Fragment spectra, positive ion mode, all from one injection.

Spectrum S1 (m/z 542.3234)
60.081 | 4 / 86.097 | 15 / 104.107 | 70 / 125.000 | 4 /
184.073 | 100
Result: Fragment formulas: 184.073 C5H15NO4P+, 104.107 C5H14NO+. LPC 20:5, C28H48NO7P, [M+H]+; lysophosphatidylcholine by its class-specific fragments. Retention time: 15.1 min.

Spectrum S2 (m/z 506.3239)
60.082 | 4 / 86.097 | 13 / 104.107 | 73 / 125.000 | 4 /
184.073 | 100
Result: Fragment formulas: 184.073 C5H15NO4P+, 104.107 C5H14NO+. [M+H]+ of LPC 17:2, C25H48NO7P (rule-based lipid annotation). Double-bond position and branching are not determined. Retention time: 15.1 min.

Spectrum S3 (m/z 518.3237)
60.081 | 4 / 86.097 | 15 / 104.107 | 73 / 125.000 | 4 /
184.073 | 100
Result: Fragments are those of a lysophosphatidylcholine. Mass fits LPC 18:3, C26H48NO7P, as [M+H]+. Double-bond position and branching are not determined. Retention time: 15.1 min.

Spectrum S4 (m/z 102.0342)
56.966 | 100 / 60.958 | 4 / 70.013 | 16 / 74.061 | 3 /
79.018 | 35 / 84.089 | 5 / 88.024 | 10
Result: No confident match or formula. Retention time: 15.1 min.

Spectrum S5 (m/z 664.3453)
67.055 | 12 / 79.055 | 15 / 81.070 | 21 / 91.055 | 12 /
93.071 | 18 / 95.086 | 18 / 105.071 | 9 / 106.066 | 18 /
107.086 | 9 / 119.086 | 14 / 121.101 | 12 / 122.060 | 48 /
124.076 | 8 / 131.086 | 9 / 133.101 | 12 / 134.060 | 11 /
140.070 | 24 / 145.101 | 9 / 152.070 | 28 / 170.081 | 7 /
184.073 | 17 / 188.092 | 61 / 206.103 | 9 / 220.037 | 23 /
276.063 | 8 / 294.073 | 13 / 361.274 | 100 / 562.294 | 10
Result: Peaks explained: 361.274 C23H37O3+, 188.092 C8H14NO4+, 122.060 C7H8NO+. Ion C31H55NO12P+, likely [M+H]+ of C31H54NO12P; structure open. Confidence 0.92. Retention time: 15.1 min.
Candidates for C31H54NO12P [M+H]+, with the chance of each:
- CCCCCC=CCC=CCC=CCC=CCCCC(=O)OC(CO)COP(=O)(O)OCCNCC1(O)OCC(O)C(O)C1O (in silico) 14%
- CCCCCC=CCC=CCC=CCC=CCCCC(=O)OCC(O)COP(=O)(O)OCCNCC1(O)OCC(O)C(O)C1O (in silico) 8%
- none of these 78%

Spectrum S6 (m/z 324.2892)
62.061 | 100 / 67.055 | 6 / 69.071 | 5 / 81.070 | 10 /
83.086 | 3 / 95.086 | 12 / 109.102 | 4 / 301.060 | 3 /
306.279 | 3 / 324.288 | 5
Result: Main product ions: 95.086 C7H11+, 62.061 C2H8NO+. Lipid NAE 18:2 (C20H37NO2, [M+H]+); chains and positions are not fixed. Confidence 0.98. Retention time: 15.2 min.

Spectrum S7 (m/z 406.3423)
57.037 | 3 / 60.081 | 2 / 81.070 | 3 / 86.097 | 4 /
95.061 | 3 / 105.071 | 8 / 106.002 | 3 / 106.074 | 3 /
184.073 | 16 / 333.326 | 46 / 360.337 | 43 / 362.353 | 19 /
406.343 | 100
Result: Fragments: 362.353 C23H44N3+, 360.337 C23H42N3+, 333.326 C22H41N2+, 105.071 C8H9+. Formula C24H43N3O2 ([M+H]+), rings plus double bonds: 5. No structure assigned. Retention time: 15.2 min.

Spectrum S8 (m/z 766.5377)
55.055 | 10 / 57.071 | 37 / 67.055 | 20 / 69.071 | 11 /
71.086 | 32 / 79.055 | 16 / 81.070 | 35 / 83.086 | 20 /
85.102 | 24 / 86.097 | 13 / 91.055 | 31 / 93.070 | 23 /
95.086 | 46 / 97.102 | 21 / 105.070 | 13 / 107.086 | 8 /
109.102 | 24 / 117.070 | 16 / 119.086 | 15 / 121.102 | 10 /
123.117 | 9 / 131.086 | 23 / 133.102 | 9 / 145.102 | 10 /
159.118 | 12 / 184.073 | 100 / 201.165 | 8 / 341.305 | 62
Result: Fragments: 341.305 C21H41O3+, 184.073 C5H15NO4P+, 95.086 C7H11+. The ion is C43H77NO8P+. Likely class: Glycerophospholipids. Confidence 1.00. Retention time: 15.2 min.

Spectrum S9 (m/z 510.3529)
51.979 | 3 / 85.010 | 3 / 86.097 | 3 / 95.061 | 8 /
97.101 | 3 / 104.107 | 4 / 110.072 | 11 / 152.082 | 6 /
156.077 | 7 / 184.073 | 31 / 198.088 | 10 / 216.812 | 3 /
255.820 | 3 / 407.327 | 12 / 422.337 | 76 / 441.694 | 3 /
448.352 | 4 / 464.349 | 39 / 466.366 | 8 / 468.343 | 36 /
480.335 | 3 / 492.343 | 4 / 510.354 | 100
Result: Fragment formulas: 466.366 C24H53NO5P+, 184.073 C5H15NO4P+. Lipid: LPC 17:0 (C25H52NO7P, [M+H]+). The spectrum gives chain length, not branching or attachment site. Retention time: 15.4 min.

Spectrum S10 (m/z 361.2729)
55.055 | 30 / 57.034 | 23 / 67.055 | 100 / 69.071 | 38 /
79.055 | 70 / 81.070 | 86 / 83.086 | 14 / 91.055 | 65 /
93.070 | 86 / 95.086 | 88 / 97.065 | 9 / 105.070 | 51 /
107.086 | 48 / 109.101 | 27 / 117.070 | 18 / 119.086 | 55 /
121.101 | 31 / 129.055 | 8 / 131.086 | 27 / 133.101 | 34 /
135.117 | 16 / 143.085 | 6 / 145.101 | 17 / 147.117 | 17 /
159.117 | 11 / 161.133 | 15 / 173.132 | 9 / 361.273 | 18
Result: Main product ions: 95.086 C7H11+, 93.070 C7H9+, 67.055 C5H7+. The ion is C23H37O3+. May be an in-source fragment. Confidence 1.00. Retention time: 15.5 min.

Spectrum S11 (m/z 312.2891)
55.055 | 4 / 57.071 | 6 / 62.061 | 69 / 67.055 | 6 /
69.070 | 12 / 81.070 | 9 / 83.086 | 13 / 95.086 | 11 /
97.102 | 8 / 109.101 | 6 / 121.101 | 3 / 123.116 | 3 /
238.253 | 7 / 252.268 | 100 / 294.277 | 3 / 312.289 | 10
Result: Fragments: 83.086 C6H11+, 69.070 C5H9+, 62.061 C2H8NO+. Level 3: NAE 17:1 | C19H37NO2 | [M+H]+. Double-bond position and branching are not determined. Retention time: 15.5 min.

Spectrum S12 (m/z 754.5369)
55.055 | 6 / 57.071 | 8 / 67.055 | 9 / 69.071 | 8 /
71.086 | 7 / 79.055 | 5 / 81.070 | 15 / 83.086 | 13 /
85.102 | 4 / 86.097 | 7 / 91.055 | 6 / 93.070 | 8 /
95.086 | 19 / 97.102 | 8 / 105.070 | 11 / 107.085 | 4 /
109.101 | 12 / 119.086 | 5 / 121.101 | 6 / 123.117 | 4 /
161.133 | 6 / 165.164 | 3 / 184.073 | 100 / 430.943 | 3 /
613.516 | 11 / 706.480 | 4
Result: Fragments: 184.073 C5H15NO4P+, 109.101 C8H13+, 105.070 C8H9+, 95.086 C7H11+, 83.086 C6H11+, 81.070 C6H9+. The ion is C42H77NO8P+. Confidence 0.98. Retention time: 15.5 min.

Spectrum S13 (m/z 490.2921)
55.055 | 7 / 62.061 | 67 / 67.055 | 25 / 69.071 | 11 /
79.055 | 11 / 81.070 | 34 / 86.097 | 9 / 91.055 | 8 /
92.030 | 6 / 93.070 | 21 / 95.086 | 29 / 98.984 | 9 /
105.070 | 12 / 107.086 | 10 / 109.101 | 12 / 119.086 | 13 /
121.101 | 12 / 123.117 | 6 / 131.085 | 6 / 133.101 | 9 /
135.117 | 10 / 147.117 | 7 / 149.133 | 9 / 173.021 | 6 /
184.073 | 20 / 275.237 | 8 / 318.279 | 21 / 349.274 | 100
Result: Peaks explained: 349.274 C22H37O3+, 62.061 C2H8NO+. Precursor ion composition C24H45NO7P+; no structure assigned. Retention time: 15.6 min.

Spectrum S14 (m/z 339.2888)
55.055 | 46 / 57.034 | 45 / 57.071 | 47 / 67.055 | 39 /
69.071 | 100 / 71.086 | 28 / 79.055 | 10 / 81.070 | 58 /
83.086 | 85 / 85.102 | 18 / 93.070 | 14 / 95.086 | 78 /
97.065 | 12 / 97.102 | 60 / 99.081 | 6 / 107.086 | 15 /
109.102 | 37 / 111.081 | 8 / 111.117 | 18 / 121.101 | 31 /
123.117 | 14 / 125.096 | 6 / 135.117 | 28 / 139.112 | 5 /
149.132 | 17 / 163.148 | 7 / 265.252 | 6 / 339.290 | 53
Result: Main product ions: 95.086 C7H11+, 83.086 C6H11+, 69.071 C5H9+. The ion is C21H39O3+. Likely class: Glycerolipids. Confidence 1.00. Retention time: 15.6 min.

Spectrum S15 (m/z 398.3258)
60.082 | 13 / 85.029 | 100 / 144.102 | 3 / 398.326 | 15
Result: Fragment formulas: 85.029 C4H5O2+, 60.082 C3H10N+. Fragments are those of a acylcarnitine. Mass fits CAR 16:1, C23H43NO4, as [M+H]+. The chain is known only by its carbons and double bonds. Retention time: 15.6 min.

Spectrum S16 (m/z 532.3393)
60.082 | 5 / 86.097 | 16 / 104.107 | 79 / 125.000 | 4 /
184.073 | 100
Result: Assigned ions: 184.073 C5H15NO4P+, 104.107 C5H14NO+, 86.097 C5H12N+. lysophosphatidylcholine; LPC 19:3; C27H50NO7P; [M+H]+. Double-bond position and branching are not determined. Retention time: 15.7 min.

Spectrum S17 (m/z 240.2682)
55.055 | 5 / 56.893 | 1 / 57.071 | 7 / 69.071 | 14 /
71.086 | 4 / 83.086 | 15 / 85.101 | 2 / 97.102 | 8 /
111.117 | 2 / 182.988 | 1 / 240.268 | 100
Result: Fragments: 97.102 C7H13+, 83.086 C6H11+, 69.071 C5H9+, 57.071 C4H9+. The ion is C16H34N+. Confidence 1.00. Retention time: 15.7 min.

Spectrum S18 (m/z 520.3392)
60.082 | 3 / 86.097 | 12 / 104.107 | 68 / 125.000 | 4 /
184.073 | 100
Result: Fragment formulas: 184.073 C5H15NO4P+, 104.107 C5H14NO+, 86.097 C5H12N+. [M+H]+ of LPC 18:2, C26H50NO7P (rule-based lipid annotation). Double-bond position and branching are not determined. Retention time: 15.8 min.

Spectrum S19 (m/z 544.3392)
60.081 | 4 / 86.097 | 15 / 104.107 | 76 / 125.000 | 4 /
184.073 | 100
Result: Peaks explained: 184.073 C5H15NO4P+, 104.107 C5H14NO+, 86.097 C5H12N+. lysophosphatidylcholine; LPC 20:4; C28H50NO7P; [M+H]+. The chain is known only by its carbons and double bonds. Retention time: 15.8 min.

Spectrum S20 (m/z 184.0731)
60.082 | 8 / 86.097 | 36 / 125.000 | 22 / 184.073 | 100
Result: Assigned ions: 125.000 C2H6O4P+, 86.097 C5H12N+. The ion is C5H15NO4P+. May be an in-source fragment. Confidence 1.00. Retention time: 15.8 min.

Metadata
Source: Caenorhabditis elegans
MS platform: Q Exactive HF
Study design: Comparative metabolomics of C. elegans mutants lacking lysosome-related organelles (glo-1) or carboxylesterases (cest genes) against wild type, to find which modular ascarosides and glucosides depend on them. Worm body (endo) and spent medium (exo) extracts were analysed.
Method: MS2 acquisition: top5
Material: worm body (endo-metabolome)
Genotype: wild type (N2)
Study: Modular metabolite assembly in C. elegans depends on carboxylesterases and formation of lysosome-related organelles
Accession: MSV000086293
